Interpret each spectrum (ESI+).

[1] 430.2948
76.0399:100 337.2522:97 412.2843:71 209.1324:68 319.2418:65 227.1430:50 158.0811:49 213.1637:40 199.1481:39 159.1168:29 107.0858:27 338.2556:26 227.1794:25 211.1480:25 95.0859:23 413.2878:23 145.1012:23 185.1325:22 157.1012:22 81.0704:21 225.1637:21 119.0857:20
Composition C26H40NO4+; not identified further. Retention time: 5.8 min.
Fragment ions: 412.2843 C26H38NO3+ | 337.2522 C24H33O+ | 319.2418 C24H31+ | 227.1794 C17H23+ | 227.1430 C16H19O+ | 225.1637 C17H21+ | 213.1637 C16H21+ | 211.1480 C16H19+ | 209.1324 C16H17+ | 199.1481 C15H19+ | 185.1325 C14H17+ | 158.0811 C7H12NO3+ | 157.1012 C12H13+ | 119.0857 C9H11+ | 107.0858 C8H11+ | 95.0859 C7H11+ | 81.0704 C6H9+ | 76.0399 C2H6NO2+

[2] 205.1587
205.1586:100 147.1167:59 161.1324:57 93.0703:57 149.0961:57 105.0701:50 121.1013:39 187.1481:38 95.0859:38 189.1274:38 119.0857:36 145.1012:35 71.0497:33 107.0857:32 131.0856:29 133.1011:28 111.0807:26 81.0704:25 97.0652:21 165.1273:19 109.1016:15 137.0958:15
Composition C14H21O+; not identified further. Retention time: 5.9 min.
Fragment ions: 205.1586 C14H21O+ precursor | 189.1274 C13H17O+ | 187.1481 C14H19+ | 165.1273 C11H17O+ | 161.1324 C12H17+ | 149.0961 C10H13O+ | 137.0958 C9H13O+ | 119.0857 C9H11+ | 111.0807 C7H11O+ | 109.1016 C8H13+ | 107.0857 C8H11+ | 105.0701 C8H9+ | 97.0652 C6H9O+ | 95.0859 C7H11+ | 93.0703 C7H9+ | 81.0704 C6H9+ | 71.0497 C4H7O+

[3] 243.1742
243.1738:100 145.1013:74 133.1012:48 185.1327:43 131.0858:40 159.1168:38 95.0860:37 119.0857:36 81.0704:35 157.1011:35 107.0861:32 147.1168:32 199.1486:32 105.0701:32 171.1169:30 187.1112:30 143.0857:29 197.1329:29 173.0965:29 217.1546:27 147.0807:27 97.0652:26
Composition C17H23O+; not identified further. Retention time: 5.7 min.
Fragment ions: 243.1738 C17H23O+ precursor | 199.1486 C15H19+ | 197.1329 C15H17+ | 187.1112 C13H15O+ | 185.1327 C14H17+ | 173.0965 C12H13O+ | 171.1169 C13H15+ | 157.1011 C12H13+ | 147.0807 C10H11O+ | 143.0857 C11H11+ | 119.0857 C9H11+ | 107.0861 C8H11+ | 105.0701 C8H9+ | 97.0652 C6H9O+ | 95.0860 C7H11+ | 81.0704 C6H9+

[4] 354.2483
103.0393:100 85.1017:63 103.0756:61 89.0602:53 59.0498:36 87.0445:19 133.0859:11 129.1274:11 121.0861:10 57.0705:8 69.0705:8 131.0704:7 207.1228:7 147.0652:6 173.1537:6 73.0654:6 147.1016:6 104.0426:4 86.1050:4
Likely formula C16H32O7 ([M+NH4]+, ion C16H36NO7+). Retention time: 5.9 min.
Fragment ions: 207.1228 C9H19O5+ | 173.1537 C10H21O2+ | 147.1016 C7H15O3+ | 147.0652 C6H11O4+ | 131.0704 C6H11O3+ | 129.1274 C8H17O+ | 103.0756 C5H11O2+ | 103.0393 C4H7O3+ | 89.0602 C4H9O2+ | 87.0445 C4H7O2+ | 85.1017 C6H13+ | 73.0654 C4H9O+ | 69.0705 C5H9+ | 59.0498 C3H7O+ | 57.0705 C4H9+
Candidates for C16H32O7 [M+NH4]+, with the chance of each: 2-[2-[2-[2-(2-hexoxyethoxy)ethoxy]ethoxy]ethoxy]acetic acid, CCCCCCOCCOCCOCCOCCOCC(=O)O 0.43 | none of these 0.57

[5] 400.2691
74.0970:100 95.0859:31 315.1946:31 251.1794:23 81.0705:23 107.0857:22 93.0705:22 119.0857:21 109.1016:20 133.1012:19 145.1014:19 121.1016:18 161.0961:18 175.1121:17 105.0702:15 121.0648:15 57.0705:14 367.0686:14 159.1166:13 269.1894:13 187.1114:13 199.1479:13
Composition C21H38NO6+; not identified further. Retention time: 5.7 min.
Fragment ions: 269.1894 C19H25O+ | 251.1794 C19H23+ | 199.1479 C15H19+ | 187.1114 C13H15O+ | 175.1121 C12H15O+ | 161.0961 C11H13O+ | 121.0648 C8H9O+ | 119.0857 C9H11+ | 109.1016 C8H13+ | 107.0857 C8H11+ | 105.0702 C8H9+ | 95.0859 C7H11+ | 93.0705 C7H9+ | 81.0705 C6H9+ | 57.0705 C4H9+

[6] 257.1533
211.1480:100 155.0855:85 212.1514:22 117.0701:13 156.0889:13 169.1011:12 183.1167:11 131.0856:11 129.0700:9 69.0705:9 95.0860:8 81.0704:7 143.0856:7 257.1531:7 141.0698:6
Likely formula C17H20O2 ([M+H]+, ion C17H21O2+). Retention time: 5.8 min.
Fragment ions: 257.1531 C17H21O2+ precursor | 211.1480 C16H19+ | 183.1167 C14H15+ | 169.1011 C13H13+ | 155.0855 C12H11+ | 143.0856 C11H11+ | 141.0698 C11H9+ | 129.0700 C10H9+ | 117.0701 C9H9+ | 95.0860 C7H11+ | 81.0704 C6H9+ | 69.0705 C5H9+

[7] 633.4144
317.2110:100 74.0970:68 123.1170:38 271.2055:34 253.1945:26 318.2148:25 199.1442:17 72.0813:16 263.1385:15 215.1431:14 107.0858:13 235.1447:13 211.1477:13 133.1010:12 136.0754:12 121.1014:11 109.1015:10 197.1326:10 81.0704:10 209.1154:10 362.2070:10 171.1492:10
Composition C40H57O6+; not identified further. Likely class: Prenol lipids. Retention time: 5.8 min.
Fragment ions: 317.2110 C20H29O3+ | 271.2055 C19H27O+ | 253.1945 C19H25+ | 215.1431 C15H19O+ | 211.1477 C16H19+ | 197.1326 C15H17+ | 109.1015 C8H13+ | 107.0858 C8H11+ | 81.0704 C6H9+

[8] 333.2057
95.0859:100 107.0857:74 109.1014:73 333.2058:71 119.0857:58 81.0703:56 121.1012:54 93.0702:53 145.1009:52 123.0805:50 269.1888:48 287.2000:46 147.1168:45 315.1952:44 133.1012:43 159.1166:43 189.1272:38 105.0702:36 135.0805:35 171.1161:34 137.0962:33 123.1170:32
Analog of 7-ethenyl-1,4a,7-trimethyl-6-oxo-2,3,4,8,8a,9,10,10a-octahydrophenanthrene-1-carboxylic acid (C=CC1(C)CC2CCC3C(C)(C(=O)O)CCCC3(C)C2=CC1=O); mass difference +15.9949, +O. That gives C20H28O4 ([M+H]+). The link is tentative. Retention time: 5.8 min.
Fragment ions: 333.2058 C20H29O4+ precursor | 287.2000 C19H27O2+ | 189.1272 C13H17O+ | 171.1161 C13H15+ | 137.0962 C9H13O+ | 135.0805 C9H11O+ | 123.0805 C8H11O+ | 119.0857 C9H11+ | 109.1014 C8H13+ | 107.0857 C8H11+ | 105.0702 C8H9+ | 95.0859 C7H11+ | 93.0702 C7H9+ | 81.0703 C6H9+

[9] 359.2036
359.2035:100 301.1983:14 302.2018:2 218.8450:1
Composition C16H32NaO7+; not identified further. Retention time: 5.9 min.
Fragment ions: 359.2035 C16H32NaO7+ precursor | 301.1983 C14H30NaO5+

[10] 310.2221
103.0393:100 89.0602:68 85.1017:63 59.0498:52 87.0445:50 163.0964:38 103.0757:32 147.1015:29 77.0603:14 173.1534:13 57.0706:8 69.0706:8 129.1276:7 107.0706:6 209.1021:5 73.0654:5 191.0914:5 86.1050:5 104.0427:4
Likely formula C14H28O6 ([M+NH4]+, ion C14H32NO6+). Retention time: 5.8 min.
Fragment ions: 209.1021 C8H17O6+ | 173.1534 C10H21O2+ | 163.0964 C7H15O4+ | 147.1015 C7H15O3+ | 129.1276 C8H17O+ | 107.0706 C4H11O3+ | 103.0757 C5H11O2+ | 103.0393 C4H7O3+ | 89.0602 C4H9O2+ | 87.0445 C4H7O2+ | 85.1017 C6H13+ | 77.0603 C3H9O2+ | 73.0654 C4H9O+ | 69.0706 C5H9+ | 59.0498 C3H7O+ | 57.0706 C4H9+

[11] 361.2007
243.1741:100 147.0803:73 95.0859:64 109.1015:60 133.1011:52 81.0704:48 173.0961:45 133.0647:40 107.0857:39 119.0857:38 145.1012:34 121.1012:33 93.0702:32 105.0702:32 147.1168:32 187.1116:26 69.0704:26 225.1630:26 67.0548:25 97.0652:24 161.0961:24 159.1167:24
Likely formula C21H28O5 ([M+H]+, ion C21H29O5+). Retention time: 5.7 min.
Fragment ions: 243.1741 C17H23O+ | 225.1630 C17H21+ | 187.1116 C13H15O+ | 173.0961 C12H13O+ | 161.0961 C11H13O+ | 147.0803 C10H11O+ | 133.0647 C9H9O+ | 119.0857 C9H11+ | 109.1015 C8H13+ | 107.0857 C8H11+ | 105.0702 C8H9+ | 97.0652 C6H9O+ | 95.0859 C7H11+ | 93.0702 C7H9+ | 81.0704 C6H9+ | 69.0704 C5H9+ | 67.0548 C5H7+

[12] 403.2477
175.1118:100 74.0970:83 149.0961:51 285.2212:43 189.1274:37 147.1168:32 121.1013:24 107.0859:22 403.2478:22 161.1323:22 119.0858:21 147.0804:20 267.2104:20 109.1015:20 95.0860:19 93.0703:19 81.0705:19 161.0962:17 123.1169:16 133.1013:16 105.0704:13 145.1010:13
Composition C24H35O5+; not identified further. Retention time: 5.9 min.
Fragment ions: 403.2478 C24H35O5+ precursor | 285.2212 C20H29O+ | 267.2104 C20H27+ | 189.1274 C13H17O+ | 175.1118 C12H15O+ | 161.1323 C12H17+ | 161.0962 C11H13O+ | 149.0961 C10H13O+ | 147.0804 C10H11O+ | 119.0858 C9H11+ | 109.1015 C8H13+ | 107.0859 C8H11+ | 105.0704 C8H9+ | 95.0860 C7H11+ | 93.0703 C7H9+ | 81.0705 C6H9+

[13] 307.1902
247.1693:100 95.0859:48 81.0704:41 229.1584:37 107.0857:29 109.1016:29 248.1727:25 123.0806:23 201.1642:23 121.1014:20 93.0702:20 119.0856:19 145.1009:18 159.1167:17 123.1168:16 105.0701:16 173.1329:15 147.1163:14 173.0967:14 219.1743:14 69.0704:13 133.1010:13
Likely formula C18H26O4 ([M+H]+, ion C18H27O4+). Retention time: 5.9 min.
Fragment ions: 247.1693 C16H23O2+ | 229.1584 C16H21O+ | 219.1743 C15H23O+ | 201.1642 C15H21+ | 173.1329 C13H17+ | 173.0967 C12H13O+ | 123.0806 C8H11O+ | 119.0856 C9H11+ | 109.1016 C8H13+ | 107.0857 C8H11+ | 105.0701 C8H9+ | 95.0859 C7H11+ | 93.0702 C7H9+ | 81.0704 C6H9+ | 69.0704 C5H9+
Candidates for C18H26O4 [M+H]+, with the chance of each: CC(=O)OC1C(=O)C2(C)C(C)=CCCC2C(C)(CC=O)C1C 0.14 | CC(=O)OC1CC2(C)OC3C=C(C)CCC3(C)C1(C)C21CO1 0.04 | CC(=O)OC1CCC2(C)C3(C)CCC(C)=CC3OC1C21CO1 0.04 | CC(=O)OCC1=CCC(C)(C)C(=O)C(C)CC(C)=CC(=O)C1 0.03 | CC(=O)OC1CCC2(C)C3=CC(=O)OC3(C)CCC2C1(C)C 0.03 | none of these 0.72

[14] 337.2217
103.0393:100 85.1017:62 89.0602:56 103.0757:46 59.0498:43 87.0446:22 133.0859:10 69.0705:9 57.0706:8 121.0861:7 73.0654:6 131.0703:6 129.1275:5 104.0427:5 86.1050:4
Likely formula C16H32O7 ([M+H]+, ion C16H33O7+). Retention time: 5.9 min.
Fragment ions: 131.0703 C6H11O3+ | 129.1275 C8H17O+ | 103.0757 C5H11O2+ | 103.0393 C4H7O3+ | 89.0602 C4H9O2+ | 87.0446 C4H7O2+ | 85.1017 C6H13+ | 73.0654 C4H9O+ | 69.0705 C5H9+ | 59.0498 C3H7O+ | 57.0706 C4H9+
Candidates for C16H32O7 [M+H]+, with the chance of each: 2-[2-[2-[2-(2-hexoxyethoxy)ethoxy]ethoxy]ethoxy]acetic acid, CCCCCCOCCOCCOCCOCCOCC(=O)O 0.29 | none of these 0.71

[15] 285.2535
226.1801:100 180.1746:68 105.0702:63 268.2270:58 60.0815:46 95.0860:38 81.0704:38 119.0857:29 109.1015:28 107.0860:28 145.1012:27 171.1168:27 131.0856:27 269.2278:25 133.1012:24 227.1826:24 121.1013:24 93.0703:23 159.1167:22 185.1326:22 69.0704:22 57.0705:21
Best ion formula, uncertain: C16H33N2O2+. This ion alone may not settle the call. Retention time: 5.7 min.
Fragment ions: 268.2270 C16H30NO2+ | 226.1801 C13H24NO2+ | 180.1746 C12H22N+ | 119.0857 C9H11+ | 109.1015 C8H13+ | 107.0860 C8H11+ | 105.0702 C8H9+ | 95.0860 C7H11+ | 93.0703 C7H9+ | 81.0704 C6H9+ | 69.0704 C5H9+ | 60.0815 C3H10N+ | 57.0705 C4H9+

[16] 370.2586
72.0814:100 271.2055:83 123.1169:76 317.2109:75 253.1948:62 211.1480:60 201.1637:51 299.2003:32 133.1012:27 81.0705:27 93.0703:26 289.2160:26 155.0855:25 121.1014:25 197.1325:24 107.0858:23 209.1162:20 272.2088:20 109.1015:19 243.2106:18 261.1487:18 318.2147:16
Composition C20H36NO5+; not identified further. Retention time: 5.8 min.
Fragment ions: 317.2109 C20H29O3+ | 299.2003 C20H27O2+ | 289.2160 C19H29O2+ | 271.2055 C19H27O+ | 253.1948 C19H25+ | 243.2106 C18H27+ | 201.1637 C15H21+ | 197.1325 C15H17+ | 155.0855 C12H11+ | 109.1015 C8H13+ | 107.0858 C8H11+ | 93.0703 C7H9+ | 81.0705 C6H9+

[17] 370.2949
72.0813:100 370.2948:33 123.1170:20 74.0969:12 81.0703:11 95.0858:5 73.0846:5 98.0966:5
Composition C21H40NO4+; not identified further. Retention time: 5.8 min.
Fragment ions: 370.2948 C21H40NO4+ precursor | 98.0966 C6H12N+ | 95.0858 C7H11+ | 81.0703 C6H9+ | 74.0969 C4H12N+ | 72.0813 C4H10N+

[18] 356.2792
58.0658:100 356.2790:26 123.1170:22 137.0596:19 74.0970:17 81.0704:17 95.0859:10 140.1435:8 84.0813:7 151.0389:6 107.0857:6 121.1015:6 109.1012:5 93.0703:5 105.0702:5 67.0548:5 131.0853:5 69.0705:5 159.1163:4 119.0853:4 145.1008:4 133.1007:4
Likely formula C20H37NO4 ([M+H]+, ion C20H38NO4+). Retention time: 5.8 min.
Fragment ions: 356.2790 C20H38NO4+ precursor | 151.0389 C8H7O3+ | 140.1435 C9H18N+ | 137.0596 C8H9O2+ | 119.0853 C9H11+ | 109.1012 C8H13+ | 107.0857 C8H11+ | 105.0702 C8H9+ | 95.0859 C7H11+ | 93.0703 C7H9+ | 84.0813 C5H10N+ | 81.0704 C6H9+ | 74.0970 C4H12N+ | 69.0705 C5H9+ | 67.0548 C5H7+ | 58.0658 C3H8N+
Candidates for C20H37NO4 [M+H]+, with the chance of each: COC(=O)CCCCCCCCC(=O)OC1CC(C)(C)NC(C)(C)C1 (in silico) 0.11 | CCC(C)(CC(C)(C)C(=O)OC)C(=O)OC1CC(C)(C)NC(C)(C)C1 0.03 | none of these 0.86

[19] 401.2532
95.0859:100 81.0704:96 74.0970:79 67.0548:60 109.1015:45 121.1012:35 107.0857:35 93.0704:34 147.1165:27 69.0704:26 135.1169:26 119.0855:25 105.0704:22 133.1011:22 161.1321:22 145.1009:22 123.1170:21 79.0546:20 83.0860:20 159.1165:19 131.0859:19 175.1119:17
Composition C21H37O7+; not identified further. Retention time: 5.9 min.
Fragment ions: 175.1119 C12H15O+ | 161.1321 C12H17+ | 119.0855 C9H11+ | 109.1015 C8H13+ | 107.0857 C8H11+ | 105.0704 C8H9+ | 95.0859 C7H11+ | 93.0704 C7H9+ | 83.0860 C6H11+ | 81.0704 C6H9+ | 79.0546 C6H7+ | 69.0704 C5H9+ | 67.0548 C5H7+

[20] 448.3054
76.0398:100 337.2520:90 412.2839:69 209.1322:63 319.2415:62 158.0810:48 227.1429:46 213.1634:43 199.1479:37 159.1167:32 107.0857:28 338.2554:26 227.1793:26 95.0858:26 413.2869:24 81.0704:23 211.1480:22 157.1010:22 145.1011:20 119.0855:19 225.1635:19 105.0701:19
[M+H-H2O]+ of glycocholic acid (C26H43NO6); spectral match. C(CC(C)C1CCC2C3C(O)CC4CC(O)CCC4(C)C3CC(O)C12C)C(=O)NCC(=O)O. Retention time: 5.8 min.
Fragment ions: 412.2839 C26H38NO3+ | 337.2520 C24H33O+ | 319.2415 C24H31+ | 227.1793 C17H23+ | 227.1429 C16H19O+ | 225.1635 C17H21+ | 213.1634 C16H21+ | 211.1480 C16H19+ | 209.1322 C16H17+ | 199.1479 C15H19+ | 158.0810 C7H12NO3+ (piece *C(C)CCC(=O)NCC(=O)O) | 157.1010 C12H13+ | 119.0855 C9H11+ | 107.0857 C8H11+ | 105.0701 C8H9+ | 95.0858 C7H11+ | 81.0704 C6H9+ | 76.0398 C2H6NO2+

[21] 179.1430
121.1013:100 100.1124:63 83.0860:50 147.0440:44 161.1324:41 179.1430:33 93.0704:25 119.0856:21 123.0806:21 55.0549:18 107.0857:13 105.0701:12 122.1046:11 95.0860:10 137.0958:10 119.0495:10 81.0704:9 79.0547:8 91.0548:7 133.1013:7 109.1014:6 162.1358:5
Likely formula C12H18O ([M+H]+, ion C12H19O+). Retention time: 5.9 min.
Fragment ions: 179.1430 C12H19O+ precursor | 161.1324 C12H17+ | 137.0958 C9H13O+ | 123.0806 C8H11O+ | 119.0856 C9H11+ | 109.1014 C8H13+ | 107.0857 C8H11+ | 105.0701 C8H9+ | 95.0860 C7H11+ | 93.0704 C7H9+ | 91.0548 C7H7+ | 83.0860 C6H11+ | 81.0704 C6H9+ | 79.0547 C6H7+ | 55.0549 C4H7+
Candidates for C12H18O [M+H]+, with the chance of each: 4-(2,4-dimethylcyclohex-3-en-1-yl)but-3-en-2-one, CC(=O)C=CC1CCC(C)=CC1C 0.06 | 1-(6,6-dimethyl-2-bicyclo[3.1.1]hept-2-enyl)propan-2-one, CC(=O)CC1=CCC2CC1C2(C)C 0.04 | none of these 0.90

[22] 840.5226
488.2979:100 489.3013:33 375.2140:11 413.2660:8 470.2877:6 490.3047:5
Unknown. Retention time: 5.8 min.

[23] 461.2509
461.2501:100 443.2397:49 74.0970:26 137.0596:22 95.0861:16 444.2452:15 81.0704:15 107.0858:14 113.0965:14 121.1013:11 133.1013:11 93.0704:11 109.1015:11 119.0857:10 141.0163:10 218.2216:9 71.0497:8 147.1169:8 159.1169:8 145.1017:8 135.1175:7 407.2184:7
Likely formula C24H38O7 ([M+Na]+, ion C24H38NaO7+). Retention time: 5.9 min.
Fragment ions: 461.2501 C24H38NaO7+ precursor | 443.2397 C24H36NaO6+ | 141.0163 C4H6NaO4+ | 137.0596 C8H9O2+ | 119.0857 C9H11+ | 113.0965 C7H13O+ | 109.1015 C8H13+ | 107.0858 C8H11+ | 95.0861 C7H11+ | 93.0704 C7H9+ | 81.0704 C6H9+ | 71.0497 C4H7O+

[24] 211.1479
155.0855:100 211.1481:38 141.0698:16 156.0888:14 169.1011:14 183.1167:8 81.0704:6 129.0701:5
Composition C16H19+; not identified further. Retention time: 5.8 min.
Fragment ions: 211.1481 C16H19+ precursor | 183.1167 C14H15+ | 169.1011 C13H13+ | 155.0855 C12H11+ | 141.0698 C11H9+ | 129.0701 C10H9+ | 81.0704 C6H9+

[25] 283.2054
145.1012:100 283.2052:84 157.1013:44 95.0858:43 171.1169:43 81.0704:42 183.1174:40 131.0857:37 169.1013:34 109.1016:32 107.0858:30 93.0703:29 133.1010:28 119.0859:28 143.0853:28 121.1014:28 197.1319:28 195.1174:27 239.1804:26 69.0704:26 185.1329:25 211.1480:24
Composition C20H27O+; not identified further. Retention time: 5.9 min.
Fragment ions: 283.2052 C20H27O+ precursor | 239.1804 C18H23+ | 211.1480 C16H19+ | 197.1319 C15H17+ | 195.1174 C15H15+ | 185.1329 C14H17+ | 183.1174 C14H15+ | 171.1169 C13H15+ | 169.1013 C13H13+ | 157.1013 C12H13+ | 143.0853 C11H11+ | 119.0859 C9H11+ | 109.1016 C8H13+ | 107.0858 C8H11+ | 95.0858 C7H11+ | 93.0703 C7H9+ | 81.0704 C6H9+ | 69.0704 C5H9+

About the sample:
Source given for the study: environmental samples
MS platform: Q Exactive HF
Preparation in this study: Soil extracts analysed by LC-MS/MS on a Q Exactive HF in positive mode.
Method: positive mode LC-MS/MS, Q Exactive HF
Material: forest soil
Setting: forest
Title: Tuebingen Forest Soil Meta-Metabolome
Repository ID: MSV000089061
